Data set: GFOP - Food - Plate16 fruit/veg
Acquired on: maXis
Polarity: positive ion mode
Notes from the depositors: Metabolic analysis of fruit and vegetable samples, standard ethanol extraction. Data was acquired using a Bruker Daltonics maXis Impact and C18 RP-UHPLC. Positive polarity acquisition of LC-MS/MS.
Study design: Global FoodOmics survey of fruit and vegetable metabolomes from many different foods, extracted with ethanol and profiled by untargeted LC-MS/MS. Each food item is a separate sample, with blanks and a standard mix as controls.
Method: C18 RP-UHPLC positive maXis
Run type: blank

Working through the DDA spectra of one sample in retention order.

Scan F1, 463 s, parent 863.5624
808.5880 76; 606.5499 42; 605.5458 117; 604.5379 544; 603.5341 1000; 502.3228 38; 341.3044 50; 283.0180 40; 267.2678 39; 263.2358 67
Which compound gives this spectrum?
C45H84O13P+; most likely C45H83O13P as [M+H]+. No structure assigned. Class: Glycerophospholipids.
Peaks: 263.2358 C18H31O+ | 341.3044 C21H41O3+ | 603.5341 C39H71O4+

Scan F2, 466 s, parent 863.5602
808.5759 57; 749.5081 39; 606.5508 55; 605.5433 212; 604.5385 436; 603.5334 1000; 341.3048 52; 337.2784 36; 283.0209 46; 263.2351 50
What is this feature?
C45H84O13P+; most likely C45H83O13P as [M+H]+. No structure assigned. Class: Glycerophospholipids.
Peaks: 283.0209 C8H12O9P+ | 341.3048 C21H41O3+ | 603.5334 C39H71O4+

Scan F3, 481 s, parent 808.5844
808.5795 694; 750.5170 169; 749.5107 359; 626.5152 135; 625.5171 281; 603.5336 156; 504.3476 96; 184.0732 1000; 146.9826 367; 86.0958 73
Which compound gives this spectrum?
Composition C44H84NNaO8P+; not identified further. Class: Glycerophospholipids. This ion alone may not settle the call.
Peaks: 86.0958 C5H12N+ | 146.9826 C2H5NaO4P+ | 749.5107 C41H75NaO8P+ (loss of C3H9N) | 808.5795 precursor

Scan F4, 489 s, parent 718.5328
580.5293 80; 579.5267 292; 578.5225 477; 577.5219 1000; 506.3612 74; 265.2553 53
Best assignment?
Composition C39H77NO8P+; not identified further. Class: Glycerophospholipids.
Peaks: 506.3612 C26H53NO6P+ | 577.5219 C37H69O4+

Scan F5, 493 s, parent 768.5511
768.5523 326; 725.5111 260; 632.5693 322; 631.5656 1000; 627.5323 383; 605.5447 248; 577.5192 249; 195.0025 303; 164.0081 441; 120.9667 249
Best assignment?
C41H80NNaO8P+; most likely C41H80NO8P as [M+Na]+. No structure assigned. Class: Glycerophospholipids.
Peaks: 164.0081 C2H8NNaO4P+ | 195.0025 C3H9NaO6P+ | 627.5323 C39H72NaO4+ | 725.5111 C39H75NaO8P+ (loss of C2H5N) | 768.5523 precursor

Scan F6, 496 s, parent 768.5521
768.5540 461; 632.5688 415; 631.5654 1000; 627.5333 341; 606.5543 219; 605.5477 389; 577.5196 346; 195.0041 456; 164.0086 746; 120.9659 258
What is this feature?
Composition C41H80NNaO8P+; not identified further. Class: Glycerophospholipids.
Peaks: 164.0086 C2H8NNaO4P+ | 577.5196 C37H69O4+ | 627.5333 C39H72NaO4+ | 631.5654 C39H76NaO4+ | 768.5540 precursor

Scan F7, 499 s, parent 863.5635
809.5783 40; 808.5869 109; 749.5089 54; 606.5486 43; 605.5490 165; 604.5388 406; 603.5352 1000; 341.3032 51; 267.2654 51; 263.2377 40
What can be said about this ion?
C45H84O13P+; most likely C45H83O13P as [M+H]+. No structure assigned. Class: Glycerophospholipids.
Peaks: 263.2377 C18H31O+ | 341.3032 C21H41O3+ | 603.5352 C39H71O4+ | 605.5490 C39H73O4+ | 749.5089 C43H74O8P+

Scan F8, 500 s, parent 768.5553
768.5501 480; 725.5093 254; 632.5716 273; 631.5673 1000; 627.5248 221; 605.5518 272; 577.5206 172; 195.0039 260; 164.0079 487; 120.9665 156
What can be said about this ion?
C41H80NNaO8P+; most likely C41H80NO8P as [M+Na]+. No structure assigned. Class: Glycerophospholipids.
Peaks: 164.0079 C2H8NNaO4P+ | 577.5206 C37H69O4+ | 605.5518 C39H73O4+ | 725.5093 C39H75NaO8P+ (loss of C2H5N) | 768.5501 precursor

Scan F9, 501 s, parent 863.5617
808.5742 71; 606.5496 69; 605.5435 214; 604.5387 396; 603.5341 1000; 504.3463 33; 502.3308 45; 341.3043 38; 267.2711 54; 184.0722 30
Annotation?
C45H84O13P+; most likely C45H83O13P as [M+H]+. No structure assigned. Class: Glycerophospholipids.
Peaks: 603.5341 C39H71O4+

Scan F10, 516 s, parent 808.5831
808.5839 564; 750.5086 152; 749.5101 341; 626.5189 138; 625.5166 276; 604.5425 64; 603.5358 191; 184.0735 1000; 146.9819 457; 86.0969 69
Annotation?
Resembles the [M+Na]+ spectrum of PC 36:1 (m/z 810.5983); the precursor differs by -H2. Ion C44H84NNaO8P+, neutral C44H84NO8P. The scaffold is a hypothesis.
Peaks: 146.9819 C2H5NaO4P+ | 603.5358 C39H71O4+ | 749.5101 C41H75NaO8P+ (loss of C3H9N)

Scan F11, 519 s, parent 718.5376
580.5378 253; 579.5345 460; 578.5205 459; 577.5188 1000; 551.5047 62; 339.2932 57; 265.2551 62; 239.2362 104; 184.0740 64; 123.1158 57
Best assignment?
Composition C39H77NO8P+; not identified further. Class: Glycerophospholipids.
Peaks: 123.1158 C9H15+ | 239.2362 C16H31O+ | 551.5047 C35H67O4+ | 577.5188 C37H69O4+ | 579.5345 C37H71O4+

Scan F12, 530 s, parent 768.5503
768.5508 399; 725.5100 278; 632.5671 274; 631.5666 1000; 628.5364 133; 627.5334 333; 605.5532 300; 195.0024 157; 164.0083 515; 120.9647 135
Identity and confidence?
C41H80NNaO8P+; most likely C41H80NO8P as [M+Na]+. No structure assigned. Class: Glycerophospholipids.
Peaks: 164.0083 C2H8NNaO4P+ | 195.0024 C3H9NaO6P+ | 605.5532 C39H73O4+ | 627.5334 C39H72NaO4+ | 725.5100 C39H75NaO8P+ (loss of C2H5N) | 768.5508 precursor

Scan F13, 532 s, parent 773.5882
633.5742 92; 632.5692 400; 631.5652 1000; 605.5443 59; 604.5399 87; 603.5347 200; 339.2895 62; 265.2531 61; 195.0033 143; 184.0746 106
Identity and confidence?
No confident match or formula.

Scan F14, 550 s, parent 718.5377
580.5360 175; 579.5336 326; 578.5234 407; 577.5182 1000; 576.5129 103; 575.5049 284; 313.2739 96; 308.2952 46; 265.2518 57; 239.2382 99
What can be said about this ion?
[M+H]+ of PE 34:1, C39H76NO8P (rule-based lipid annotation).
Peaks: 265.2518 C18H33O+ | 308.2952 C20H38NO+ | 313.2739 C19H37O3+ | 575.5049 C37H67O4+ | 576.5129 C33H71NO4P+ | 577.5182 C37H69O4+ | 579.5336 C37H71O4+

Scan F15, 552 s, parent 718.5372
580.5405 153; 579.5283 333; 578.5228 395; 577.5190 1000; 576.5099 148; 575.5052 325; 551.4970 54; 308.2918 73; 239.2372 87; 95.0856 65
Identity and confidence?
phosphatidylethanolamine; PE 34:1; C39H76NO8P; [M+H]+.
Peaks: 95.0856 C7H11+ | 239.2372 C16H31O+ | 575.5052 C37H67O4+ | 577.5190 C37H69O4+

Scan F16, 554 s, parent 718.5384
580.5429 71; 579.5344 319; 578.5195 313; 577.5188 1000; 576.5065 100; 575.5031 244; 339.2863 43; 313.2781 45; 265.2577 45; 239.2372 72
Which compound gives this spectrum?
Fragments are those of a phosphatidylethanolamine. Mass fits PE 34:1, C39H76NO8P, as [M+H]+.
Peaks: 239.2372 C16H31O+ | 575.5031 C37H67O4+ | 577.5188 C37H69O4+ | 579.5344 C37H71O4+

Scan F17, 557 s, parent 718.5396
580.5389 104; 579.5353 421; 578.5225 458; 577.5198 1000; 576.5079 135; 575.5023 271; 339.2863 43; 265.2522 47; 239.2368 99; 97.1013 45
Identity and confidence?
phosphatidylethanolamine; PE 34:1; C39H76NO8P; [M+H]+.
Peaks: 97.1013 C7H13+ | 239.2368 C16H31O+ | 265.2522 C18H33O+ | 575.5023 C37H67O4+ | 577.5198 C37H69O4+ | 579.5353 C37H71O4+

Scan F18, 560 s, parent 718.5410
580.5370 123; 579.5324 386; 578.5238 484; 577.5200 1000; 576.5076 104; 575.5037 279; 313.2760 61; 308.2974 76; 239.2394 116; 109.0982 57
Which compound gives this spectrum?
Fragments are those of a phosphatidylethanolamine. Mass fits PE 34:1, C39H76NO8P, as [M+H]+.
Peaks: 575.5037 C37H67O4+ | 577.5200 C37H69O4+ | 579.5324 C37H71O4+

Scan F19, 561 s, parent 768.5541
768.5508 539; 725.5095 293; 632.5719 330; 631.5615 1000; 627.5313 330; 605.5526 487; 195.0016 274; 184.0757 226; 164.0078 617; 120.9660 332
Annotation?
Composition C41H80NNaO8P+; not identified further. Class: Glycerophospholipids.
Peaks: 164.0078 C2H8NNaO4P+ | 605.5526 C39H73O4+ | 627.5313 C39H72NaO4+ | 631.5615 C39H76NaO4+ | 632.5719 C37H79NO4P+ | 725.5095 C39H75NaO8P+ (loss of C2H5N) | 768.5508 precursor

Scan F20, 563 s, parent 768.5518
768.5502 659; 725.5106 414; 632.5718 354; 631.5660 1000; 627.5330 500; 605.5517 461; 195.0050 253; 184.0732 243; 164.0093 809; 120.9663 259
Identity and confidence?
Composition C41H80NNaO8P+; not identified further. Class: Glycerophospholipids.
Peaks: 605.5517 C39H73O4+ | 627.5330 C39H72NaO4+ | 725.5106 C39H75NaO8P+ (loss of C2H5N) | 768.5502 precursor

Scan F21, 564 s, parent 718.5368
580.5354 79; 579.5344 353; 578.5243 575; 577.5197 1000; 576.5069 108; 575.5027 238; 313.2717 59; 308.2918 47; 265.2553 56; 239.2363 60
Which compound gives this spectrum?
phosphatidylethanolamine; PE 34:1; C39H76NO8P; [M+H]+.
Peaks: 239.2363 C16H31O+ | 575.5027 C37H67O4+ | 577.5197 C37H69O4+ | 578.5243 C33H73NO4P+ | 579.5344 C37H71O4+

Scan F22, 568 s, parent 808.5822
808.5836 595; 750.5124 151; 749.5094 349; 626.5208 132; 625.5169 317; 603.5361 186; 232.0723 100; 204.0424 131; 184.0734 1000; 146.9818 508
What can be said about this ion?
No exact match. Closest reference: PC 36:1 ([M+Na]+ 810.5983), shifted by -2.0157 (-H2). Likely C44H84NO8P, observed as [M+Na]+. Treat the relationship as a lead only.
Peaks: 146.9818 C2H5NaO4P+ | 603.5361 C39H71O4+ | 749.5094 C41H75NaO8P+ (loss of C3H9N)

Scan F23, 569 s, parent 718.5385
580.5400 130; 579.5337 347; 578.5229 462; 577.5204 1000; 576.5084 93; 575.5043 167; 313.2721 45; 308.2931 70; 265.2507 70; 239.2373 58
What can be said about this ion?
PE 34:1, C39H76NO8P, [M+H]+; phosphatidylethanolamine by its class-specific fragments.
Peaks: 239.2373 C16H31O+ | 308.2931 C20H38NO+ | 313.2721 C19H37O3+ | 575.5043 C37H67O4+ | 576.5084 C33H71NO4P+ | 577.5204 C37H69O4+ | 579.5337 C37H71O4+

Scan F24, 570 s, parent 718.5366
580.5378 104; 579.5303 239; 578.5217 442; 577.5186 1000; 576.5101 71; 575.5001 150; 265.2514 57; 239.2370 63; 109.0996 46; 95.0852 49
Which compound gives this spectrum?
phosphatidylethanolamine; PE 34:1; C39H76NO8P; [M+H]+.
Peaks: 95.0852 C7H11+ | 239.2370 C16H31O+ | 265.2514 C18H33O+ | 575.5001 C37H67O4+ | 576.5101 C33H71NO4P+ | 577.5186 C37H69O4+

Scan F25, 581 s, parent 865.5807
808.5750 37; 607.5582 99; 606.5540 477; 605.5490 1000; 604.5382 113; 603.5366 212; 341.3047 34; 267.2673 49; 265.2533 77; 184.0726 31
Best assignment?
C45H86O13P+; most likely C45H85O13P as [M+H]+. No structure assigned. Class: Glycerophospholipids.
Peaks: 265.2533 C18H33O+ | 267.2673 C18H35O+ | 603.5366 C39H71O4+ | 605.5490 C39H73O4+

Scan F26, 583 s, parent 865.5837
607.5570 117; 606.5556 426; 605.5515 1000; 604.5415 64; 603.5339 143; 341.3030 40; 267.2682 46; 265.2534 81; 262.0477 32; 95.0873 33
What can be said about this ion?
C45H86O13P+; most likely C45H85O13P as [M+H]+. No structure assigned. Class: Glycerophospholipids.
Peaks: 265.2534 C18H33O+ | 267.2682 C18H35O+ | 603.5339 C39H71O4+ | 605.5515 C39H73O4+

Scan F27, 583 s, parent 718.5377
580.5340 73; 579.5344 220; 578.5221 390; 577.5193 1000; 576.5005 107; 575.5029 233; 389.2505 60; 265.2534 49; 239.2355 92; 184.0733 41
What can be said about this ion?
Lipid: PE 34:1 (C39H76NO8P, [M+H]+).
Peaks: 239.2355 C16H31O+ | 265.2534 C18H33O+ | 575.5029 C37H67O4+ | 576.5005 C36H66NO4+ | 577.5193 C37H69O4+ | 579.5344 C37H71O4+

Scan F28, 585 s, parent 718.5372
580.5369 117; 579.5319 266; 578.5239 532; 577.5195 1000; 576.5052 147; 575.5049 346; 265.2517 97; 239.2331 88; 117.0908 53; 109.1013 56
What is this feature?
Level 3: PE 34:1 | C39H76NO8P | [M+H]+.
Peaks: 109.1013 C8H13+ | 117.0908 C6H13O2+ | 265.2517 C18H33O+ | 575.5049 C37H67O4+ | 577.5195 C37H69O4+ | 578.5239 C33H73NO4P+ | 579.5319 C37H71O4+

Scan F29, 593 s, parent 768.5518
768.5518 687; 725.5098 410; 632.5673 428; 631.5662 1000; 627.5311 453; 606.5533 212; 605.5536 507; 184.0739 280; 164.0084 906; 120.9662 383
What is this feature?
Composition C41H80NNaO8P+; not identified further. Class: Glycerophospholipids.
Peaks: 164.0084 C2H8NNaO4P+ | 627.5311 C39H72NaO4+ | 725.5098 C39H75NaO8P+ (loss of C2H5N) | 768.5518 precursor

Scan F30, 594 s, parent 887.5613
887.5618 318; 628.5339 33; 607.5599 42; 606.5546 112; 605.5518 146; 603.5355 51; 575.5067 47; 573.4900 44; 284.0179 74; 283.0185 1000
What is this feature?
C45H85NaO13P+; most likely C45H85O13P as [M+Na]+. No structure assigned. Class: Glycerophospholipids.
Peaks: 283.0185 C6H13NaO9P+ | 573.4900 C37H65O4+ | 603.5355 C39H71O4+ | 605.5518 C39H73O4+ | 887.5618 precursor
